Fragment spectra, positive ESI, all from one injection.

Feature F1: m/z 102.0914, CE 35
58.0653 ... 484 [C3H8N+ (C2H4O lost)]; 60.0448 ... 10000 [C2H6NO+ (C3H6 lost)]; 61.0286 ... 527; 74.0967 ... 521 [C4H12N+ (CO lost)]; 84.0810 ... 257; 102.0916 ... 672 [precursor]
Interpretation: Composition C5H12NO+; not identified further. Possibly formed in the source. RT 3.4 min.

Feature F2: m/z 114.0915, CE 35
55.0181 ... 222 [C3H3O+ (C3H9N lost)]; 55.0546 ... 548 [C4H7+ (C2H5NO lost)]; 66.9979 ... 54; 67.0547 ... 267 [C5H7+ (CH5NO lost)]; 68.0497 ... 149 [C4H6N+ (C2H6O lost)]; 69.0703 ... 1221 [C5H9+ (CH3NO lost)]; 70.0654 ... 87 [C4H8N+ (C2H4O lost)]; 71.0859 ... 110 [C5H11+ (HNCO lost)]; 72.0810 ... 164 [C4H10N+ (C2H2O lost)]; 75.8998 ... 61; 77.0388 ... 128; 79.0546 ... 1567 [C6H7+ (H2O + NH3 lost)]; 86.0967 ... 133 [C5H12N+ (CO lost)]; 95.0495 ... 122; 96.0812 ... 842 [C6H10N+ (H2O lost)]; 97.0651 ... 231 [C6H9O+ (NH3 lost)]; 102.9061 ... 53; 114.0918 ... 10000 [precursor]
Interpretation: Composition C6H12NO+; not identified further. RT 3.4 min.

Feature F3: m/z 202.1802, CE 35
62.0605 ... 2742 [C2H8NO+ (C9H16O lost)]; 81.0703 ... 474 [C6H9+ (C5H15NO2 lost)]; 84.0812 ... 1235 [C5H10N+ tetrahydropyridinium (piperidine type)]; 85.0653 ... 1246 [C5H9O+ (C6H15NO lost)]; 102.0920 ... 9058 [C5H12NO+ (C6H12O lost)]; 123.1174 ... 428 [C9H15+ (C2H9NO2 lost)]; 202.1810 ... 10000 [precursor]
Interpretation: [M+H]+ of 4-Hydroxy-1-(2-hydroxyethyl)-2,2,6,6-tetramethylpiperidine (C11H23NO2); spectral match. CC1(C)CC(O)CC(C)(C)N1CCO. RT 3.4 min.

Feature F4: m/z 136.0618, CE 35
65.0918 ... 416; 116.8935 ... 453; 119.0356 ... 1976 [C5H3N4+ (NH3 lost)]; 136.0623 ... 10000 [precursor]
Interpretation: Composition C5H6N5+; not identified further. RT 3.5 min.

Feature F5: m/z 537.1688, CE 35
137.0463 ... 10000 [C5H5N4O+]; 269.0885 ... 315
Interpretation: Composition C20H25N8O10+; not identified further. Class: Purine nucleosides. RT 3.4 min.
Chance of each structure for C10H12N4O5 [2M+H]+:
Inosine, O=c1nc[nH]c2c1ncn2C1OC(CO)C(O)C1O, p=30%
not listed, p=70%

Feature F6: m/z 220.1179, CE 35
72.0446 ... 2480 [C3H6NO+ (C6H12O4 lost)]; 77.9347 ... 1412; 90.0554 ... 10000 [C3H8NO2+ (C6H10O3 lost)]; 98.0240 ... 1975 [C4H4NO2+ (C5H14O3 lost)]; 124.0761 ... 1853 [C7H10NO+ (C2H8O4 lost)]; 202.1078 ... 4209 [C9H16NO4+ (H2O lost)]; 220.1190 ... 2029 [precursor]
Interpretation: C9H17NO5, [M+H]+: pantothenic acid or an isomer (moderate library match). CC(C)(CO)C(O)C(=O)NCCC(=O)O. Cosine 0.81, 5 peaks. RT 3.4 min.

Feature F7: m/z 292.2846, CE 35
52.0428 ... 340; 52.0524 ... 280; 57.0702 ... 4968 [C4H9+]; 59.0495 ... 10000 [C3H7O+]; 69.0702 ... 482 [C5H9+]; 71.0859 ... 4607 [C5H11+]; 72.0391 ... 354; 85.1017 ... 3970 [C6H13+]; 111.9675 ... 267; 117.0915 ... 1385 [C6H13O2+ (C10H25NO lost)]; 130.9565 ... 326; 135.1020 ... 913 [C6H15O3+ (C10H23N lost)]; 159.0281 ... 753; 160.0315 ... 797; 246.1512 ... 283
Interpretation: Ion C16H38NO3+, likely [M+NH4]+ of C16H34O3; structure open. RT 3.4 min.

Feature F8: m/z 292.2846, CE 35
57.0702 ... 5308 [C4H9+]; 59.0495 ... 10000 [C3H7O+]; 69.0700 ... 448 [C5H9+]; 71.0859 ... 4705 [C5H11+]; 85.1016 ... 3647 [C6H13+]; 114.8932 ... 287; 117.0916 ... 1477 [C6H13O2+ (C10H25NO lost)]; 119.0268 ... 294; 135.1021 ... 630 [C6H15O3+ (C10H23N lost)]; 141.1641 ... 274; 159.0281 ... 351; 160.0320 ... 437; 230.7883 ... 289
Interpretation: Ion C16H38NO3+, likely [M+NH4]+ of C16H34O3; structure open. RT 3.3 min.

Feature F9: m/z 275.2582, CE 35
57.0702 ... 3516 [C4H9+]; 57.9254 ... 251; 58.9702 ... 310; 59.0495 ... 10000 [C3H7O+]; 69.0701 ... 420 [C5H9+]; 71.0859 ... 6045 [C5H11+]; 83.0859 ... 445 [C6H11+ (C10H24O3 lost)]; 85.1016 ... 5532 [C6H13+ (C10H22O3 lost)]; 90.0402 ... 256; 117.0912 ... 462 [C6H13O2+ (C10H22O lost)]; 135.1017 ... 260; 184.9803 ... 301; 218.0938 ... 291; 234.9373 ... 337
Interpretation: Ion C16H35O3+, likely [M+H]+ of C16H34O3; structure open. RT 3.4 min.
Chance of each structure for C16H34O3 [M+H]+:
1-(1-decoxypropan-2-yloxy)propan-2-ol, CCCCCCCCCCOCC(C)OCC(C)O, p=11%
CC(C)CCCC(C)CCOCC(C)OCC(C)O (in silico), p=8%
not listed, p=81%

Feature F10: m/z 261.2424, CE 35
57.0702 ... 3872 [C4H9+]; 59.0495 ... 10000 [C3H7O+]; 63.0561 ... 499; 66.9010 ... 449; 71.0859 ... 3188 [C5H11+ (C10H22O3 lost)]; 85.1015 ... 1970 [C6H13+ (C9H20O3 lost)]; 103.0758 ... 3792 [C5H11O2+ (C10H22O lost)]; 109.0267 ... 442; 112.8962 ... 6152; 117.9358 ... 520; 125.9691 ... 506
Interpretation: Ion C15H33O3+, likely [M+H]+ of C15H32O3; structure open. RT 3.4 min.
Chance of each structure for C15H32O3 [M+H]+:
1-[2-(2-methoxyethoxy)ethoxy]decane, CCCCCCCCCCOCCOCCOC, p=45%
not listed, p=55%

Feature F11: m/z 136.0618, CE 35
92.0247 ... 686 [C4H2N3+ (CH4N2 lost)]; 119.0356 ... 1556 [C5H3N4+ (NH3 lost)]; 136.0622 ... 10000 [precursor]
Interpretation: Composition C5H6N5+; not identified further. RT 3.4 min.

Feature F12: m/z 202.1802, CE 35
58.0655 ... 222; 62.0604 ... 2998 [C2H8NO+ (C9H16O lost)]; 67.0546 ... 200 [C5H7+ (C6H17NO2 lost)]; 81.0703 ... 477 [C6H9+ (C5H15NO2 lost)]; 84.0812 ... 1287 [C5H10N+ tetrahydropyridinium (piperidine type)]; 85.0652 ... 1302 [C5H9O+ (C6H15NO lost)]; 102.0919 ... 9248 [C5H12NO+ (C6H12O lost)]; 123.1173 ... 351 [C9H15+ (C2H9NO2 lost)]; 202.1810 ... 10000 [precursor]
Interpretation: Level 2: 4-Hydroxy-1-(2-hydroxyethyl)-2,2,6,6-tetramethylpiperidine | C11H23NO2 | [M+H]+ | CC1(C)CC(O)CC(C)(C)N1CCO. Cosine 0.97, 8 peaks. RT 3.3 min.

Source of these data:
Source: Vibrio cholerae
Mass spectrometer: Thermo Fusion Orbitrap
Sample: strain: N16961 background; genotype: wild type; method: hilic pos; material: bacterial cells; sample source: Bacterial origin
Study: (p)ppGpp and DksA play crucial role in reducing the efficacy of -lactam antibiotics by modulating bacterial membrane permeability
